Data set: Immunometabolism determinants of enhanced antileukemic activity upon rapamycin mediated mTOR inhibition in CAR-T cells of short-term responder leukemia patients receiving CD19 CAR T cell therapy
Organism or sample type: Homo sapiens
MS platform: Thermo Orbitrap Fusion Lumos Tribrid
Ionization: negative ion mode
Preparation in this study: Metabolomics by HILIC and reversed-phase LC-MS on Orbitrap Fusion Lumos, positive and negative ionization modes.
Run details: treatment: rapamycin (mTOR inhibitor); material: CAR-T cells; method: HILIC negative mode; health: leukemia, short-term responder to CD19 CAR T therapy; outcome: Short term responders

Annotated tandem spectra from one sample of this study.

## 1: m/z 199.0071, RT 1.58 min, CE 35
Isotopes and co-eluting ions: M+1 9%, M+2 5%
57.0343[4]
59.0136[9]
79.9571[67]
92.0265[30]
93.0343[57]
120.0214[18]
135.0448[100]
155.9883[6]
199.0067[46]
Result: Ion formula C8H7O4S-; adduct and structure open. Likely class: Organooxygen compounds.
Peaks: 59.0136 C2H3O2-; 92.0265 C6H4O-•; 93.0343 C6H5O-; 120.0214 C7H4O2-•; 135.0448 C8H7O2-; 199.0067 C8H7O4S- (precursor)

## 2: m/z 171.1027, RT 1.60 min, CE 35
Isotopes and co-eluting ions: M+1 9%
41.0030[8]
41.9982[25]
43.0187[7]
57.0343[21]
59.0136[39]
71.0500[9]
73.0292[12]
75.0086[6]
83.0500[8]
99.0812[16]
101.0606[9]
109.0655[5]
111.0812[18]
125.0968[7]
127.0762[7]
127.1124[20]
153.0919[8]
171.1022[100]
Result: Ion formula C9H15O3-; adduct and structure open.
Peaks: 41.0030 C2HO-; 43.0187 C2H3O-; 57.0343 C3H5O-; 59.0136 C2H3O2-; 71.0500 C4H7O-; 73.0292 C3H5O2-; 75.0086 C2H3O3-; 83.0500 C5H7O-; 99.0812 C6H11O-; 101.0606 C5H9O2-; 109.0655 C7H9O-; 111.0812 C7H11O-; 125.0968 C8H13O-; 127.0762 C7H11O2-; 127.1124 C8H15O-; 153.0919 C9H13O2-; 171.1022 C9H15O3- (precursor)

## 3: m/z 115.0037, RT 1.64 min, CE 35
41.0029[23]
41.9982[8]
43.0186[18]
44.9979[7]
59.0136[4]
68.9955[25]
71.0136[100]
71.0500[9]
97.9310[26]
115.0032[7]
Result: Ion formula C4H3O4-; adduct and structure open.
Peaks: 41.0029 C2HO-; 43.0186 C2H3O-; 44.9979 CHO2-; 59.0136 C2H3O2-; 71.0136 C3H3O2-; 115.0032 C4H3O4- (precursor)

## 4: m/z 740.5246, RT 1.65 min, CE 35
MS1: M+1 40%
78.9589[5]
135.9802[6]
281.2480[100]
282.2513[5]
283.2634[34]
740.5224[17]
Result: C41H75NO8P-; most likely C41H76NO8P as [M-H]-. No structure assigned. Likely class: Glycerophospholipids.
Candidates for C41H76NO8P [M-H]-, with the chance of each: CCCCCCCCC=CCCCCCCCC(=O)OC(COC(=O)CCCCCCCCCCCCCCCCC)COP(=O)(O)OCC#N (in silico) 21%; not listed 79%
Peaks: 78.9589 O3P-; 135.9802 C2H3NO4P-; 281.2480 C18H33O2-; 283.2634 C18H35O2-; 740.5224 C41H75NO8P- (precursor)

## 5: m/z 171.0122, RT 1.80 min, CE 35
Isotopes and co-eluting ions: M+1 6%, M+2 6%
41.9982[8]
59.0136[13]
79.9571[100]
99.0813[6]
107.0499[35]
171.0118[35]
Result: Ion formula C7H7O3S-; adduct and structure open. Likely class: Benzene and substituted derivatives.
Peaks: 59.0136 C2H3O2-; 107.0499 C7H7O-; 171.0118 C7H7O3S- (precursor)

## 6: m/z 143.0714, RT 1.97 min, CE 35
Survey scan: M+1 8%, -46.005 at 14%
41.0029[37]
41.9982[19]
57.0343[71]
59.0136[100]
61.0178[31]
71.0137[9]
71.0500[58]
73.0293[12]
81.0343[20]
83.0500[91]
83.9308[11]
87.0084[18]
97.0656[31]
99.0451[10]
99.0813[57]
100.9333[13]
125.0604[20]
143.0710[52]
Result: Ion formula C7H11O3-; adduct and structure open.
Peaks: 41.0029 C2HO-; 57.0343 C3H5O-; 59.0136 C2H3O2-; 71.0137 C3H3O2-; 71.0500 C4H7O-; 73.0293 C3H5O2-; 81.0343 C5H5O-; 83.0500 C5H7O-; 87.0084 C3H3O3-; 97.0656 C6H9O-; 99.0451 C5H7O2-; 99.0813 C6H11O-; 125.0604 C7H9O2-; 143.0710 C7H11O3- (precursor)

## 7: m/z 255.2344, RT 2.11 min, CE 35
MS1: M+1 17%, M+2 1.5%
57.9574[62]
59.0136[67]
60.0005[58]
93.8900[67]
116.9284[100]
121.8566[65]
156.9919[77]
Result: Not annotated.

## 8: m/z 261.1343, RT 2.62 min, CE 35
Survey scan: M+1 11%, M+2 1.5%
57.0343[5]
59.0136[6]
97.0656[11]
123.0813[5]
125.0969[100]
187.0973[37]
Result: Ion formula C12H21O6-; adduct and structure open. Likely class: Hydroxy acids and derivatives.
Peaks: 57.0343 C3H5O-; 59.0136 C2H3O2-; 97.0656 C6H9O-; 123.0813 C8H11O-; 125.0969 C8H13O-; 187.0973 C9H15O4-

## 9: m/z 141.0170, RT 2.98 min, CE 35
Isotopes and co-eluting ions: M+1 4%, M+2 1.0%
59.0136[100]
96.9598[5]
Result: Ion formula C4H6NaO4-; adduct and structure open. Another ion of the same compound would help confirm this.
Peaks: 59.0136 C2H3O2-

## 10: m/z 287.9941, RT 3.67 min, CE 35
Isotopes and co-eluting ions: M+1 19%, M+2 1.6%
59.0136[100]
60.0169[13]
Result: Unknown.

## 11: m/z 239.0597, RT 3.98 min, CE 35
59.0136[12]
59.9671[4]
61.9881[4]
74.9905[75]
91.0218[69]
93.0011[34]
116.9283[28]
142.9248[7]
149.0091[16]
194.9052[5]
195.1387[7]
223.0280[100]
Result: C8H15O6S-; most likely C6H12O4S as [M+CH3COO]-. No structure assigned. Another ion of the same compound would help confirm this.
Peaks: 59.0136 C2H3O2-; 74.9905 C2H3OS-; 91.0218 C3H7OS-; 93.0011 C2H5O2S-; 149.0091 C4H5O6-; 223.0280 C7H11O6S-

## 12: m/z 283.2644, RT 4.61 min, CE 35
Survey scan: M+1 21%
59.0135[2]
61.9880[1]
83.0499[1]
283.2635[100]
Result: Ion formula C18H35O2-; adduct and structure open.
Peaks: 59.0135 C2H3O2-; 83.0499 C5H7O-; 283.2635 C18H35O2- (precursor)

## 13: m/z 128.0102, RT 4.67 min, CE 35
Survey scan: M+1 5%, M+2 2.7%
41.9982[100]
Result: Ion formula C3H2N3O3-; adduct and structure open.
Peaks: 41.9982 CNO-

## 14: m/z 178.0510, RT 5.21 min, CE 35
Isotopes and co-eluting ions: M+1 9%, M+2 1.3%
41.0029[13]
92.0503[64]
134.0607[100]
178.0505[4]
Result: C9H8NO3-; most likely C9H9NO3 as [M-H]-. No structure assigned.
Candidates for C9H9NO3 [M-H]-, with the chance of each: N-Acetylanthranilic acid, CC(=O)Nc1ccccc1C(=O)O 46%; 4-Acetamidobenzoic acid, CC(=O)Nc1ccc(C(=O)O)cc1 19%; not listed 35%
Peaks: 41.0029 C2HO-; 92.0503 C6H6N-; 134.0607 C8H8NO-; 178.0505 C9H8NO3- (precursor)

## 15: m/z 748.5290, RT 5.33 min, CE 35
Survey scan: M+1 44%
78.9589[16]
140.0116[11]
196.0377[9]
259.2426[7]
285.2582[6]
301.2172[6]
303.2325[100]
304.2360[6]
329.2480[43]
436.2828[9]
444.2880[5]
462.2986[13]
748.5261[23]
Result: C43H75NO7P-; most likely C43H76NO7P as [M-H]-. No structure assigned. Likely class: Glycerophospholipids.
Peaks: 78.9589 O3P-; 140.0116 C2H7NO4P-; 196.0377 C5H11NO5P-; 259.2426 C19H31-; 285.2582 C21H33-; 301.2172 C20H29O2-; 303.2325 C20H31O2-; 329.2480 C22H33O2-; 436.2828 C21H43NO6P-; 444.2880 C23H43NO5P-; 462.2986 C23H45NO6P-; 748.5261 C43H75NO7P- (precursor)

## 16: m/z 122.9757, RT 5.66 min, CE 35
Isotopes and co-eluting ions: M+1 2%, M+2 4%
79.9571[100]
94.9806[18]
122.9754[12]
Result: C2H3O4S-; most likely C2H4O4S as [M-H]-. No structure assigned.
Candidates for C2H4O4S [M-H]-, with the chance of each: Sulfoacetaldehyde, O=CCS(=O)(=O)O 48%; oxirane-2-sulfonic acid, O=S(=O)(O)C1CO1 4%; not listed 48%
Peaks: 94.9806 CH3O3S-; 122.9754 C2H3O4S- (precursor)

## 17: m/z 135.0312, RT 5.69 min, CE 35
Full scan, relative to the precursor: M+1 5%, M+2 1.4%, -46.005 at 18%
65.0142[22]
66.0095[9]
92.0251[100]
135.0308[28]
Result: Ion formula C5H3N4O-; adduct and structure open. Likely class: Imidazopyrimidines.
Peaks: 65.0142 C3HN2-; 92.0251 C4H2N3-; 135.0308 C5H3N4O- (precursor)

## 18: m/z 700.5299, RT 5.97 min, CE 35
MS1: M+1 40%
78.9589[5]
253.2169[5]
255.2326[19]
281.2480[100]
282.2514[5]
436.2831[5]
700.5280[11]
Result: C39H75NO7P-; most likely C39H76NO7P as [M-H]-. No structure assigned. Likely class: Glycerophospholipids.
Peaks: 78.9589 O3P-; 253.2169 C16H29O2-; 255.2326 C16H31O2-; 281.2480 C18H33O2-; 436.2831 C21H43NO6P-; 700.5280 C39H75NO7P- (precursor)

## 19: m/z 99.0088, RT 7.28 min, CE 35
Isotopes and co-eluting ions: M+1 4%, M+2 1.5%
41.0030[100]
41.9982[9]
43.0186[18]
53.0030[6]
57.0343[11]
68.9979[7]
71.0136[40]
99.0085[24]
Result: Ion formula C4H3O3-; adduct and structure open.
Peaks: 41.0030 C2HO-; 43.0186 C2H3O-; 53.0030 C3HO-; 68.9979 C3HO2-; 71.0136 C3H3O2-; 99.0085 C4H3O3- (precursor)

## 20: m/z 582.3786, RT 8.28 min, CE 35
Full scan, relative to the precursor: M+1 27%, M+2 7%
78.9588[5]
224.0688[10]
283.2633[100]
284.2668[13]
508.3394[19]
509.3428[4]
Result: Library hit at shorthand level: LPC 18:0 | C26H54NO7P | [M+CH3COO]-. The spectrum gives chain length, not branching or attachment site.
Peaks: 78.9588 O3P-; 224.0688 C7H15NO5P-; 283.2633 C18H35O2-; 508.3394 C25H51NO7P-

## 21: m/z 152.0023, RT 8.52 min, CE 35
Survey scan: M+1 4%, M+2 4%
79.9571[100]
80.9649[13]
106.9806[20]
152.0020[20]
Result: C3H6NO4S-; most likely C3H7NO4S as [M-H]-. No structure assigned.
Candidates for C3H7NO4S [M-H]-, with the chance of each: 2-formamidoethanesulfonic acid, O=CNCCS(=O)(=O)O (in silico) 19%; not listed 81%
Peaks: 80.9649 HO3S-; 106.9806 C2H3O3S-; 152.0020 C3H6NO4S- (precursor)

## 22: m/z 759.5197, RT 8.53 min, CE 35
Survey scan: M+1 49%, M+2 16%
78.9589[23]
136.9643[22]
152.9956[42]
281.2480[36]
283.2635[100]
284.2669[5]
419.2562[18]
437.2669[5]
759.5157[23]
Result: C41H76O10P-; most likely C41H77O10P as [M-H]-. No structure assigned. Likely class: Glycerophospholipids.
Peaks: 78.9589 O3P-; 136.9643 C2H2O5P-; 152.9956 C3H6O5P-; 281.2480 C18H33O2-; 283.2635 C18H35O2-; 419.2562 C21H40O6P-; 437.2669 C21H42O7P-; 759.5157 C41H76O10P- (precursor)

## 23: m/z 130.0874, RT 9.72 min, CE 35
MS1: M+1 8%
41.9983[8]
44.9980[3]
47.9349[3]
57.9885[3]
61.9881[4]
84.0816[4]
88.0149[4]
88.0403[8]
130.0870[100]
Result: Ion formula C6H12NO2-; adduct and structure open.
Peaks: 41.9983 CNO-; 44.9980 CHO2-; 84.0816 C5H10N-; 88.0403 C3H6NO2-; 130.0870 C6H12NO2- (precursor)

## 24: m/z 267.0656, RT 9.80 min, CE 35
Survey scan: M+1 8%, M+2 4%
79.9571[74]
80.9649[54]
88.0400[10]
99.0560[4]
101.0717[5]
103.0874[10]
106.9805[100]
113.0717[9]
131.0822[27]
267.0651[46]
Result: C8H15N2O6S-; most likely C8H16N2O6S as [M-H]-. No structure assigned.
Candidates for C8H16N2O6S [M-H]-, with the chance of each: O=CN(CCO)CCN(C=O)CCS(=O)(=O)O 48%; not listed 52%
Peaks: 80.9649 HO3S-; 88.0400 C3H6NO2-; 99.0560 C4H7N2O-; 101.0717 C4H9N2O-; 103.0874 C4H11N2O-; 106.9805 C2H3O3S-; 113.0717 C5H9N2O-; 131.0822 C5H11N2O2-; 267.0651 C8H15N2O6S- (precursor)

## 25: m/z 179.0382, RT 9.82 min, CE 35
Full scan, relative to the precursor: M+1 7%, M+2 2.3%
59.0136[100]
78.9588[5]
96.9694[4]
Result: Tentative composition C6H11O4S-.
Peaks: 59.0136 C2H3O2-

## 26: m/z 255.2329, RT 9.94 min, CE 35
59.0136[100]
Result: C16H31O2-; most likely C16H32O2 as [M-H]-. No structure assigned. Likely class: Fatty Acyls.
Candidates for C16H32O2 [M-H]-, with the chance of each: Palmitic acid, CCCCCCCCCCCCCCCC(=O)O 30%; Tetradecyl acetate, CCCCCCCCCCCCCCOC(C)=O 7%; not listed 63%
Peaks: 59.0136 C2H3O2-

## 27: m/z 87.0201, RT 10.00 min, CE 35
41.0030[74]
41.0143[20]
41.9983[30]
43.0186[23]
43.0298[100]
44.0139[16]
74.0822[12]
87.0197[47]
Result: Ion formula C2H3N2O2-; adduct and structure open.
Peaks: 41.9983 CNO-; 44.0139 CH2NO-; 87.0197 C2H3N2O2- (precursor)

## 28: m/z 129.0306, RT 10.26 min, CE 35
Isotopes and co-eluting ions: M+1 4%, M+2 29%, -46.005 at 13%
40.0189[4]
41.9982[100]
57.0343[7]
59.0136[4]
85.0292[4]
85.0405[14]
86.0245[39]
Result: Ion formula C4H5N2O3-; adduct and structure open.
Peaks: 40.0189 C2H2N-; 41.9982 CNO-; 57.0343 C3H5O-; 59.0136 C2H3O2-; 85.0405 C3H5N2O-; 86.0245 C3H4NO2-

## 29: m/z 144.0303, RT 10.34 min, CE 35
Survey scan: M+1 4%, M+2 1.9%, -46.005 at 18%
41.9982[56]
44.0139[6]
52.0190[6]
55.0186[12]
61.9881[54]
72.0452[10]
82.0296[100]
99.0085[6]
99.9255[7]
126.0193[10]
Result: Ion formula C5H6NO4-; adduct and structure open.
Peaks: 41.9982 CNO-; 44.0139 CH2NO-; 52.0190 C3H2N-; 55.0186 C3H3O-; 72.0452 C3H6NO-; 82.0296 C4H4NO-; 99.0085 C4H3O3-; 126.0193 C5H4NO3-
